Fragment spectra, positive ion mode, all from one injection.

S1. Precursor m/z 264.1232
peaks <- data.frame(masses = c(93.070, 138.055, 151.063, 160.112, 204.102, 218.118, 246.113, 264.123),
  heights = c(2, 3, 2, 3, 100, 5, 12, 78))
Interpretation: The ion is C14H18NO4+. RT = 2.0 min.
Peak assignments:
- 204.102 = C12H14NO2+ (C2H4O2 lost)
- 218.118 = C13H16NO2+ (CH2O2 lost)
- 246.113 = C14H16NO3+ (H2O lost)
- 264.123 = C14H18NO4+ precursor

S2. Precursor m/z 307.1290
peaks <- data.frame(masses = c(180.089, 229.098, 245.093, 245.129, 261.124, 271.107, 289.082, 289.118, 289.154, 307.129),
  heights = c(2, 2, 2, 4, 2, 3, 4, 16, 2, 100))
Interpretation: The ion is C15H19N2O5+. RT = 1.9 min.
Peak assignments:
- 180.089 = C9H12N2O2+•
- 229.098 = C13H13N2O2+ (C2H6O3 lost)
- 245.093 = C13H13N2O3+ (C2H6O2 lost)
- 245.129 = C14H17N2O2+ (CH2O3 lost)
- 261.124 = C14H17N2O3+ (CH2O2 lost)
- 271.107 = C15H15N2O3+ (2 H2O lost)
- 289.118 = C15H17N2O4+ (H2O lost)
- 307.129 = C15H19N2O5+ precursor

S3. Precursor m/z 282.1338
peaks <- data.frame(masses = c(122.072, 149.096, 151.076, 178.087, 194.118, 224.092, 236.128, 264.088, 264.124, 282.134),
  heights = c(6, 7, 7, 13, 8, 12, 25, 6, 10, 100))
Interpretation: C14H20NO5+; most likely C14H19NO5 as [M+H]+. No structure assigned. RT = 1.9 min.
Peak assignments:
- 151.076 = C9H11O2+
- 178.087 = C10H12NO2+
- 194.118 = C11H16NO2+ (C3H4O3 lost)
- 224.092 = C11H14NO4+ (C3H6O lost)
- 236.128 = C13H18NO3+ (CH2O2 lost)
- 264.124 = C14H18NO4+ (H2O lost)
- 282.134 = C14H20NO5+ precursor
Structure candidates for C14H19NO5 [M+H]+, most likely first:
- CC(=O)C=CC=C(C)C1CNC(C(=O)O)C1CC(=O)O (in silico): 0.22
- something else: 0.78

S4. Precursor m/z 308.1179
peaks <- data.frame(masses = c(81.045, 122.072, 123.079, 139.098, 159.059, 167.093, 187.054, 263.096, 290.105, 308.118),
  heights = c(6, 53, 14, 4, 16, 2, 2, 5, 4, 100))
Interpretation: The ion is C13H18N5O2S+. RT = 2.0 min.
Peak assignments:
- 81.045 = C4H5N2+
- 122.072 = C6H8N3+
- 139.098 = C6H11N4+
- 159.059 = C6H11N2OS+
- 167.093 = C7H11N4O+
- 187.054 = C7H11N2O2S+
- 263.096 = C12H15N4OS+ (CH3NO lost)
- 308.118 = C13H18N5O2S+ precursor

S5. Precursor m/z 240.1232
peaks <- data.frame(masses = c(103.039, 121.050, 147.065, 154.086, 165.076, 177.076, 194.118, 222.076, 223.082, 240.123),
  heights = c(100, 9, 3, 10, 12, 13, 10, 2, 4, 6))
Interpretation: The ion is C12H18NO4+. RT = 1.9 min.
Peak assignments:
- 103.039 = C4H7O3+
- 121.050 = C4H9O4+
- 154.086 = C8H12NO2+ (C4H6O2 lost)
- 194.118 = C11H16NO2+ (CH2O2 lost)
- 240.123 = C12H18NO4+ precursor

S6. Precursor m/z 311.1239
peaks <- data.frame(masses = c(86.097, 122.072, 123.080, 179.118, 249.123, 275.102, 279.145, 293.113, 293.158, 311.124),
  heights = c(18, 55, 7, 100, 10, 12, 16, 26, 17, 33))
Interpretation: C14H19N2O6+; most likely C14H18N2O6 as [M+H]+. No structure assigned. RT = 1.9 min.
Peak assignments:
- 86.097 = C5H12N+
- 179.118 = C10H15N2O+
- 249.123 = C13H17N2O3+ (CH2O3 lost)
- 275.102 = C14H15N2O4+ (2 H2O lost)
- 293.113 = C14H17N2O5+ (H2O lost)
- 311.124 = C14H19N2O6+ precursor

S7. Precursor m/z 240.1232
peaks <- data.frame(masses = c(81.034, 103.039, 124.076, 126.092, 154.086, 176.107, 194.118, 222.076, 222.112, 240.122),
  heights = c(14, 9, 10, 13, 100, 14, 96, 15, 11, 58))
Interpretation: The ion is C12H18NO4+. RT = 2.0 min.
Peak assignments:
- 81.034 = C5H5O+
- 103.039 = C4H7O3+
- 124.076 = C7H10NO+
- 126.092 = C7H12NO+
- 154.086 = C8H12NO2+ (C4H6O2 lost)
- 176.107 = C11H14NO+ (CH2O2 + H2O lost)
- 194.118 = C11H16NO2+ (CH2O2 lost)
- 222.112 = C12H16NO3+ (H2O lost)
- 240.122 = C12H18NO4+ precursor

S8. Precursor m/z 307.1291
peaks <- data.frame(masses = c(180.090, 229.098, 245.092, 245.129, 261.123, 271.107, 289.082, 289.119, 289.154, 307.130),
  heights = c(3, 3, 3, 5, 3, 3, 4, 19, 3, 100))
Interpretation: The ion is C15H19N2O5+. RT = 2.0 min.
Peak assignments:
- 180.090 = C9H12N2O2+•
- 229.098 = C13H13N2O2+ (C2H6O3 lost)
- 245.092 = C13H13N2O3+ (C2H6O2 lost)
- 245.129 = C14H17N2O2+ (CH2O3 lost)
- 261.123 = C14H17N2O3+ (CH2O2 lost)
- 271.107 = C15H15N2O3+ (2 H2O lost)
- 289.119 = C15H17N2O4+ (H2O lost)
- 307.130 = C15H19N2O5+ precursor

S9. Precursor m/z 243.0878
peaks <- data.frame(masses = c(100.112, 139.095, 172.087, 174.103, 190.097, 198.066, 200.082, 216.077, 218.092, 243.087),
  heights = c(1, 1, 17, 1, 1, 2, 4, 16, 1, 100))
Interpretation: Level 2: lumichrome | C12H10N4O2 | [M+H]+ | n1c2cc(C)c(C)cc2nc2[nH]c(=O)[nH]c(=O)c12. Compound class: Organoheterocyclic compounds / Pteridines and derivatives. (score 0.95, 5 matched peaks). RT = 1.9 min.
Peak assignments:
- 172.087 = C10H10N3+ (C2HNO2 lost)
- 198.066 = C11H8N3O+ (CH3NO lost)
- 200.082 = C11H10N3O+ (HNCO lost)
- 216.077 = C11H10N3O2+ (HCN lost)
- 243.087 = C12H11N4O2+ precursor

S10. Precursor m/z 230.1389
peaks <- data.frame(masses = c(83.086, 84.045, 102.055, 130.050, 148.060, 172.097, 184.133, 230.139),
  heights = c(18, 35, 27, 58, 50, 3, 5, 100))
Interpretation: C11H19NO4, [M+H]+, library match (level 2). SMILES O=C(O)CCC(NC1CCCCC1)C(=O)O. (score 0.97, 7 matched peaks). RT = 1.9 min.
Peak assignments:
- 83.086 = C6H11+
- 84.045 = C4H6NO+
- 102.055 = C4H8NO2+
- 130.050 = C5H8NO3+
- 148.060 = C5H10NO4+ (C6H10 lost)
- 184.133 = C10H18NO2+ (CH2O2 lost)
- 230.139 = C11H20NO4+ precursor

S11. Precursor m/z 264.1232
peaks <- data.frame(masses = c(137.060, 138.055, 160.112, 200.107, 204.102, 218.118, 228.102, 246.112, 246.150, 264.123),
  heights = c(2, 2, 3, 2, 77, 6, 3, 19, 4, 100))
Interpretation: The ion is C14H18NO4+. RT = 1.9 min.
Peak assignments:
- 204.102 = C12H14NO2+ (C2H4O2 lost)
- 218.118 = C13H16NO2+ (CH2O2 lost)
- 246.112 = C14H16NO3+ (H2O lost)
- 264.123 = C14H18NO4+ precursor

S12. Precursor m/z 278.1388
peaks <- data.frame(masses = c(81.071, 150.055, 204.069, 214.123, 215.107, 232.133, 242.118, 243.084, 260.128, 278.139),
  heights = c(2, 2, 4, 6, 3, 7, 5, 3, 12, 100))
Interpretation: C15H20NO4+; most likely C15H19NO4 as [M+H]+. No structure assigned. RT = 1.9 min.
Peak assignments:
- 81.071 = C6H9+
- 150.055 = C8H8NO2+
- 214.123 = C14H16NO+ (CH2O2 + H2O lost)
- 215.107 = C14H15O2+ (CH5NO2 lost)
- 232.133 = C14H18NO2+ (CH2O2 lost)
- 242.118 = C15H16NO2+ (2 H2O lost)
- 260.128 = C15H18NO3+ (H2O lost)
- 278.139 = C15H20NO4+ precursor
Structure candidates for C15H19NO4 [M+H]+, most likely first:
- Pinthunamide, CC(=CC(=O)CC12C(=O)OC3(C)CCC1CC32)C(N)=O: 0.08
- Inactone, CC1C=C(C(=O)CC2CC(=O)N=C(O)C2)C(=O)C(C)C1: 0.06
- Hirsutuminoid C, CC1(C(=O)O)CC2CC3C(=O)C(N)=C(C=O)C3(C)C2C1: 0.03
- something else: 0.83

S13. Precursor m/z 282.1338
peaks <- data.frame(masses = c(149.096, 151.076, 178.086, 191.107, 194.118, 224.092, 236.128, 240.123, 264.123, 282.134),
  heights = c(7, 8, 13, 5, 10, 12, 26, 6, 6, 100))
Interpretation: C14H20NO5+; most likely C14H19NO5 as [M+H]+. No structure assigned. Class: Carboxylic acids and derivatives. RT = 2.0 min.
Peak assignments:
- 151.076 = C9H11O2+
- 178.086 = C10H12NO2+
- 191.107 = C12H15O2+ (C2H5NO3 lost)
- 194.118 = C11H16NO2+ (C3H4O3 lost)
- 224.092 = C11H14NO4+ (C3H6O lost)
- 236.128 = C13H18NO3+ (CH2O2 lost)
- 240.123 = C12H18NO4+ (C2H2O lost)
- 264.123 = C14H18NO4+ (H2O lost)
- 282.134 = C14H20NO5+ precursor
Structure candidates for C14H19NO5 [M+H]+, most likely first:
- CC(=O)C=CC=C(C)C1CNC(C(=O)O)C1CC(=O)O (in silico): 0.22
- something else: 0.78

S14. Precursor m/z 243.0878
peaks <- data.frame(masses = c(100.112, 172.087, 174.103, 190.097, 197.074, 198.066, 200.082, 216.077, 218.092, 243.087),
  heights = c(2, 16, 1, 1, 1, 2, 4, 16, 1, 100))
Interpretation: Neutral formula C12H10N4O2 ([M+H]+); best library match lumichrome, SMILES Cc1cc2nc3[nH]c(=O)[nH]c(=O)c3nc2cc1C. Regioisomers cannot be ruled out by MS2. Class: Organoheterocyclic compounds > Pteridines and derivatives. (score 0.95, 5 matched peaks). RT = 2.0 min.
Peak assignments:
- 172.087 = C10H10N3+ (C2HNO2 lost)
- 198.066 = C11H8N3O+ (CH3NO lost)
- 200.082 = C11H10N3O+ (HNCO lost)
- 216.077 = C11H10N3O2+ (HCN lost)
- 243.087 = C12H11N4O2+ precursor

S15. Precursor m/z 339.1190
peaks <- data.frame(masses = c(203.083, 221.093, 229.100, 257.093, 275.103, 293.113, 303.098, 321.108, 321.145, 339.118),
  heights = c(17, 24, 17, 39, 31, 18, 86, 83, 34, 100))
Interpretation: C15H19N2O7+; most likely C15H18N2O7 as [M+H]+. No structure assigned. RT = 2.0 min.
Peak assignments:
- 203.083 = C11H11N2O2+
- 221.093 = C11H13N2O3+
- 257.093 = C14H13N2O3+ (CH6O4 lost)
- 275.103 = C14H15N2O4+ (CH2O2 + H2O lost)
- 293.113 = C14H17N2O5+ (CH2O2 lost)
- 303.098 = C15H15N2O5+ (2 H2O lost)
- 321.108 = C15H17N2O6+ (H2O lost)
- 339.118 = C15H19N2O7+ precursor

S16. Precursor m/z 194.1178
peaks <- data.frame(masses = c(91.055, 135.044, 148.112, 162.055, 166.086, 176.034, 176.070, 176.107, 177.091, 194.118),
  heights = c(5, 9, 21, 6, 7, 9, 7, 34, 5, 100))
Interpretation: The ion is C11H16NO2+. RT = 2.0 min.
Peak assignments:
- 91.055 = C7H7+
- 135.044 = C8H7O2+ (C3H9N lost)
- 148.112 = C10H14N+ (CH2O2 lost)
- 166.086 = C9H12NO2+ (C2H4 lost)
- 176.107 = C11H14NO+ (H2O lost)
- 177.091 = C11H13O2+ (NH3 lost)
- 194.118 = C11H16NO2+ precursor

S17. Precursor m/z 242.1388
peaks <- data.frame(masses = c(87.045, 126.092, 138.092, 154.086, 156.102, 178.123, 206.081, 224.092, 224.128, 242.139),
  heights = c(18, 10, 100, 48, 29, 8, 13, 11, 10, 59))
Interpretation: C12H20NO4+; most likely C12H19NO4 as [M+H]+. No structure assigned. RT = 1.8 min.
Peak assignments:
- 87.045 = C4H7O2+
- 126.092 = C7H12NO+
- 138.092 = C8H12NO+
- 154.086 = C8H12NO2+ (C4H8O2 lost)
- 156.102 = C8H14NO2+ (C4H6O2 lost)
- 178.123 = C11H16NO+ (CH2O2 + H2O lost)
- 224.128 = C12H18NO3+ (H2O lost)
- 242.139 = C12H20NO4+ precursor

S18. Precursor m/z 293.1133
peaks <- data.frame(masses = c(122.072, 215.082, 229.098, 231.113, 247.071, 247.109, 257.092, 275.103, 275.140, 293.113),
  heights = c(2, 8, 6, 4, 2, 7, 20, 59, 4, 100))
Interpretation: The ion is C14H17N2O5+. RT = 1.9 min.
Peak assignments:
- 215.082 = C12H11N2O2+ (C2H6O3 lost)
- 229.098 = C13H13N2O2+ (CH2O2 + H2O lost)
- 231.113 = C13H15N2O2+ (CH2O3 lost)
- 247.109 = C13H15N2O3+ (CH2O2 lost)
- 257.092 = C14H13N2O3+ (2 H2O lost)
- 275.103 = C14H15N2O4+ (H2O lost)
- 293.113 = C14H17N2O5+ precursor

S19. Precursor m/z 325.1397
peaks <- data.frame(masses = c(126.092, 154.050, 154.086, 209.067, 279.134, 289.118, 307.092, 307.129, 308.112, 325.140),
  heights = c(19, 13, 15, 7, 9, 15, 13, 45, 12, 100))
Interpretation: C15H21N2O6+; most likely C15H20N2O6 as [M+H]+. No structure assigned. RT = 2.0 min.
Peak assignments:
- 126.092 = C7H12NO+
- 154.050 = C7H8NO3+
- 154.086 = C8H12NO2+
- 279.134 = C14H19N2O4+ (CH2O2 lost)
- 289.118 = C15H17N2O4+ (2 H2O lost)
- 307.129 = C15H19N2O5+ (H2O lost)
- 325.140 = C15H21N2O6+ precursor

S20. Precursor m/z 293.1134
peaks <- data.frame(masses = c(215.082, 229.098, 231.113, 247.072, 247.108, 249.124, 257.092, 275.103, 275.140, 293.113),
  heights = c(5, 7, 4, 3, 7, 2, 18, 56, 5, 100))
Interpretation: The ion is C14H17N2O5+. RT = 1.8 min.
Peak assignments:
- 215.082 = C12H11N2O2+ (C2H6O3 lost)
- 229.098 = C13H13N2O2+ (CH2O2 + H2O lost)
- 231.113 = C13H15N2O2+ (CH2O3 lost)
- 247.072 = C12H11N2O4+ (C2H6O lost)
- 247.108 = C13H15N2O3+ (CH2O2 lost)
- 257.092 = C14H13N2O3+ (2 H2O lost)
- 275.103 = C14H15N2O4+ (H2O lost)
- 293.113 = C14H17N2O5+ precursor

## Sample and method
Organism listed for the study: Bacillariophyta
MS platform: Q Exactive
Preparation in this study: Culture extracts concentrated by PPL solid-phase extraction; analysed on a Q Exactive LC-MS.
Extract: PPL solid-phase extraction
Dataset: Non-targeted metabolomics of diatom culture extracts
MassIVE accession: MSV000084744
